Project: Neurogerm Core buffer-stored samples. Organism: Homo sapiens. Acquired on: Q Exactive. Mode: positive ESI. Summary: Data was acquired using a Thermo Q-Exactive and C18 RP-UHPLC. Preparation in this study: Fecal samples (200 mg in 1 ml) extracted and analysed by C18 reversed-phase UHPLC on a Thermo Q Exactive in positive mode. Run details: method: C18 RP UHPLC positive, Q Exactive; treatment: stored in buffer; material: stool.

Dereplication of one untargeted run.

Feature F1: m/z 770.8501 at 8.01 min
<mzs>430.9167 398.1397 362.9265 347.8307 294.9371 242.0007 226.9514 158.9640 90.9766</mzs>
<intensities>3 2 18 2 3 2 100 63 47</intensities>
Unknown.

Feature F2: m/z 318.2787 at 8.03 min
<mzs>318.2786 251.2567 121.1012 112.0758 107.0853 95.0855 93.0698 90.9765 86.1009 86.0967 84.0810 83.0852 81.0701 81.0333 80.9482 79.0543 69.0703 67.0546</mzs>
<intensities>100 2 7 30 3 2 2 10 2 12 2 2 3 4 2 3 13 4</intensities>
Composition C21H36NO+; not identified further. Class: Piperidines. (p = 1.00).
Peak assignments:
- 67.0546 = C5H7+
- 69.0703 = C5H9+
- 79.0543 = C6H7+
- 81.0333 = C5H5O+
- 81.0701 = C6H9+
- 83.0852 = C6H11+
- 84.0810 = C5H10N+
- 86.0967 = C5H12N+
- 93.0698 = C7H9+
- 95.0855 = C7H11+
- 107.0853 = C8H11+
- 112.0758 = C6H10NO+
- 121.1012 = C9H13+ (C12H23NO lost)
- 318.2786 = C21H36NO+ (precursor)

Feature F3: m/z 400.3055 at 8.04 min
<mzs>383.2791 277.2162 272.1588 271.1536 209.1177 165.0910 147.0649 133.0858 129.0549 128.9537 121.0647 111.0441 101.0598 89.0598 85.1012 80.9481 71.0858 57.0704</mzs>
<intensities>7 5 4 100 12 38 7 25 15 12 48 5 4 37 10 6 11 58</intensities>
Ion C22H42NO5+, likely [M+NH4]+ of C22H38O5; structure open. Class: Benzene and substituted derivatives. (p = 0.97).
Peak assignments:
- 57.0704 = C4H9+
- 71.0858 = C5H11+
- 85.1012 = C6H13+
- 101.0598 = C5H9O2+
- 111.0441 = C6H7O2+
- 121.0647 = C8H9O+
- 129.0549 = C6H9O3+
- 147.0649 = C6H11O4+
- 165.0910 = C10H13O2+
- 209.1177 = C12H17O3+ (C10H25NO2 lost)
- 271.1536 = C14H23O5+ (C8H19N lost)
- 383.2791 = C22H39O5+ (NH3 lost)
Ranked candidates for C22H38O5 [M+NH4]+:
- Triton X-45(n=4), CC(C)(C)CC(C)(C)c1ccc(OCCOCCOCCOCCO)cc1: 0.32
- something else: 0.68

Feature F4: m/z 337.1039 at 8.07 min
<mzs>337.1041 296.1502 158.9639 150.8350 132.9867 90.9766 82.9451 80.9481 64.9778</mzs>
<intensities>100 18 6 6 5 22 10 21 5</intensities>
Unknown.

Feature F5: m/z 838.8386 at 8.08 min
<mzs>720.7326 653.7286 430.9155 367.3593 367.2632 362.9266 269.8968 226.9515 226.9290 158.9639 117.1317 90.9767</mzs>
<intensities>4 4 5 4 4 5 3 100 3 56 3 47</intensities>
No confident match or formula.

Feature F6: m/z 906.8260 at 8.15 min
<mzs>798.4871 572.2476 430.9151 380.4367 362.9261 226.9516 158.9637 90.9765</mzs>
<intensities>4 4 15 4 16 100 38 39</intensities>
Not annotated.

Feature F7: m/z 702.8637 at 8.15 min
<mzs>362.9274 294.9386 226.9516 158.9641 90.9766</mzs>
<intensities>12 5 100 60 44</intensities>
No confident match or formula.

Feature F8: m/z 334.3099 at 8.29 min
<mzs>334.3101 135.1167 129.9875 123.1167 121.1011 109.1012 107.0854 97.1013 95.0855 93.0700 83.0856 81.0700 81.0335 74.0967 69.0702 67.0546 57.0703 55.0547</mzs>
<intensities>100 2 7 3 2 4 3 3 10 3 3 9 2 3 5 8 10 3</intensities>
Composition C22H40NO+; not identified further. Class: Fatty Acyls. (p = 1.00).
Peak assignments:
- 55.0547 = C4H7+
- 57.0703 = C4H9+
- 67.0546 = C5H7+
- 69.0702 = C5H9+
- 74.0967 = C4H12N+
- 81.0335 = C5H5O+
- 81.0700 = C6H9+
- 83.0856 = C6H11+
- 93.0700 = C7H9+
- 95.0855 = C7H11+
- 97.1013 = C7H13+
- 107.0854 = C8H11+
- 109.1012 = C8H13+
- 121.1011 = C9H13+
- 123.1167 = C9H15+
- 135.1167 = C10H15+ (C12H25NO lost)
- 334.3101 = C22H40NO+ (precursor)

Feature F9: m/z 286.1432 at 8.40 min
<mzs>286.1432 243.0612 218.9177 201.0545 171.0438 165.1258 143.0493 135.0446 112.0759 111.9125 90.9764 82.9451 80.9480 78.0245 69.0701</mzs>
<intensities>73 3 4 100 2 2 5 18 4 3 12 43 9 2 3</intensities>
Composition C17H20NO3+; not identified further. Class: Benzodioxoles. (p = 1.00).
Peak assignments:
- 135.0446 = C8H7O2+ (C9H13NO lost)
- 143.0493 = C10H7O+ (C7H13NO2 lost)
- 201.0545 = C12H9O3+ (C5H11N lost)
- 286.1432 = C17H20NO3+ (precursor)

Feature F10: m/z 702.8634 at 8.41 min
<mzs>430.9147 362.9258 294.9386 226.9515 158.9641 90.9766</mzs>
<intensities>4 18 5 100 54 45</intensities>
No confident match or formula.

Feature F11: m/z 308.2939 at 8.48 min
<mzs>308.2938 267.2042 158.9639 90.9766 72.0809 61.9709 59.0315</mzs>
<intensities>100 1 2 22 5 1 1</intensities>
No annotation.

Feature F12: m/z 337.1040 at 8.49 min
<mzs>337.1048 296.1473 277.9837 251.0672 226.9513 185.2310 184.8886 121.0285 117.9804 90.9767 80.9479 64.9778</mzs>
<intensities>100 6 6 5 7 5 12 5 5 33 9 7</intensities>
Unknown.

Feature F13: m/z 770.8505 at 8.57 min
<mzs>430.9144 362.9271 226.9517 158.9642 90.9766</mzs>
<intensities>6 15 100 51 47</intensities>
Unknown.

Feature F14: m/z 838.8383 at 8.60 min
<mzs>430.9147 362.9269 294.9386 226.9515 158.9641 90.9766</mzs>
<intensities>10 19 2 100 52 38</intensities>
No annotation.

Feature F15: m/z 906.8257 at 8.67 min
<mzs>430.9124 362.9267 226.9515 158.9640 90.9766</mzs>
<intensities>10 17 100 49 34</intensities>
Not annotated.

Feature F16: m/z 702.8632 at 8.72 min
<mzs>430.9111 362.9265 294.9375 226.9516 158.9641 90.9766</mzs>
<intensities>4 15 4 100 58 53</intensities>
No confident match or formula.

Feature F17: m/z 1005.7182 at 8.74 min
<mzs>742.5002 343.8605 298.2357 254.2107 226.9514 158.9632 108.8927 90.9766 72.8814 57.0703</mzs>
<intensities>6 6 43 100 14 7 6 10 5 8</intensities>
No annotation.

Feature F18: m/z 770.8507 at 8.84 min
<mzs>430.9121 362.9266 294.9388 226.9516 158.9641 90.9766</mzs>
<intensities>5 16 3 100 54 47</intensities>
Not annotated.

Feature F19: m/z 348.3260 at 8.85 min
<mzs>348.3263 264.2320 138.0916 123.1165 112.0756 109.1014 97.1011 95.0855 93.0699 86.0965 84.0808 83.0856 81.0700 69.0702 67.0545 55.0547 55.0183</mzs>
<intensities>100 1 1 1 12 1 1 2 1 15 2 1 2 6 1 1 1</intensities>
Composition C23H42NO+; not identified further. Class: Piperidines. (p = 1.00).
Peak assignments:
- 55.0183 = C3H3O+
- 55.0547 = C4H7+
- 67.0545 = C5H7+
- 69.0702 = C5H9+
- 81.0700 = C6H9+
- 83.0856 = C6H11+
- 84.0808 = C5H10N+
- 86.0965 = C5H12N+
- 93.0699 = C7H9+
- 95.0855 = C7H11+
- 97.1011 = C7H13+
- 109.1014 = C8H13+
- 112.0756 = C6H10NO+
- 138.0916 = C8H12NO+
- 348.3263 = C23H42NO+ (precursor)

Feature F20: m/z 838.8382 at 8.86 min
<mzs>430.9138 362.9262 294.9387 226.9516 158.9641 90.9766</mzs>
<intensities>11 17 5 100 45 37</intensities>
No annotation.

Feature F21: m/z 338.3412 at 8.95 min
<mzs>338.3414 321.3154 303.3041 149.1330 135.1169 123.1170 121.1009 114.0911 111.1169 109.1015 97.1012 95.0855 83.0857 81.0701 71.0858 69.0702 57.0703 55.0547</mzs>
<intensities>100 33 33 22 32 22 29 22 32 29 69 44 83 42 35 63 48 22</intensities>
C22H43NO, seen as [M+H]+: FA 22:1 amide. (fatty acid amide).
Peak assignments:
- 55.0547 = C4H7+
- 57.0703 = C4H9+
- 69.0702 = C5H9+
- 71.0858 = C5H11+
- 81.0701 = C6H9+
- 83.0857 = C6H11+
- 95.0855 = C7H11+
- 97.1012 = C7H13+
- 109.1015 = C8H13+
- 111.1169 = C8H15+
- 114.0911 = C6H12NO+
- 121.1009 = C9H13+
- 123.1170 = C9H15+
- 135.1169 = C10H15+
- 149.1330 = C11H17+ (C11H27NO lost)
- 303.3041 = C22H39+ (H2O + NH3 lost)
- 321.3154 = C22H41O+ (NH3 lost)
- 338.3414 = C22H44NO+ (precursor)

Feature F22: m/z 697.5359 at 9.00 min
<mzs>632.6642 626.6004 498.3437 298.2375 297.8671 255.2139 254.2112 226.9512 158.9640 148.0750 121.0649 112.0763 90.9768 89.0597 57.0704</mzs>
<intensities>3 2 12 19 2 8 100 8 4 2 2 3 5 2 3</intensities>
Unassigned.

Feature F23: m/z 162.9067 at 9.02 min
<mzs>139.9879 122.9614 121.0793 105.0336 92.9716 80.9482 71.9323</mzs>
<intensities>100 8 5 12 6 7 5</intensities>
Not annotated.

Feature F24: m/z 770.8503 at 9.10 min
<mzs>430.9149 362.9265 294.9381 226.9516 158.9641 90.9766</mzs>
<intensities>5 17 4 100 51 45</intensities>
Not annotated.

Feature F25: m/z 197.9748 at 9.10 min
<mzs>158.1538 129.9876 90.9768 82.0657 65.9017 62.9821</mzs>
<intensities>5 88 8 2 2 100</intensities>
Unknown.

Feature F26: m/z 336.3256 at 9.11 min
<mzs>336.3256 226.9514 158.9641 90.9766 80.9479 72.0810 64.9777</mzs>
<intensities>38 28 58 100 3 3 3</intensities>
No confident match or formula.

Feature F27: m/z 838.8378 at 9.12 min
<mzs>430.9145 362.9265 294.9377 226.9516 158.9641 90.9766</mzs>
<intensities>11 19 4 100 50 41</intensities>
Unassigned.

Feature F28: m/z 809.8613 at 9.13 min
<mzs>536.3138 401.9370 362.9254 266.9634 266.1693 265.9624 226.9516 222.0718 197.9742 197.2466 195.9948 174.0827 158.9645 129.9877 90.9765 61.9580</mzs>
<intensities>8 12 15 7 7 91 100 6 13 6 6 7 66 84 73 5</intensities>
Unknown.

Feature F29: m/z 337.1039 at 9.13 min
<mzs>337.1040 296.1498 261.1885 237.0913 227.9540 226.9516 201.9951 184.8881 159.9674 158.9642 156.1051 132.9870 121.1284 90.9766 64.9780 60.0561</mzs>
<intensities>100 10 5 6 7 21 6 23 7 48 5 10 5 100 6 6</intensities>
No annotation.
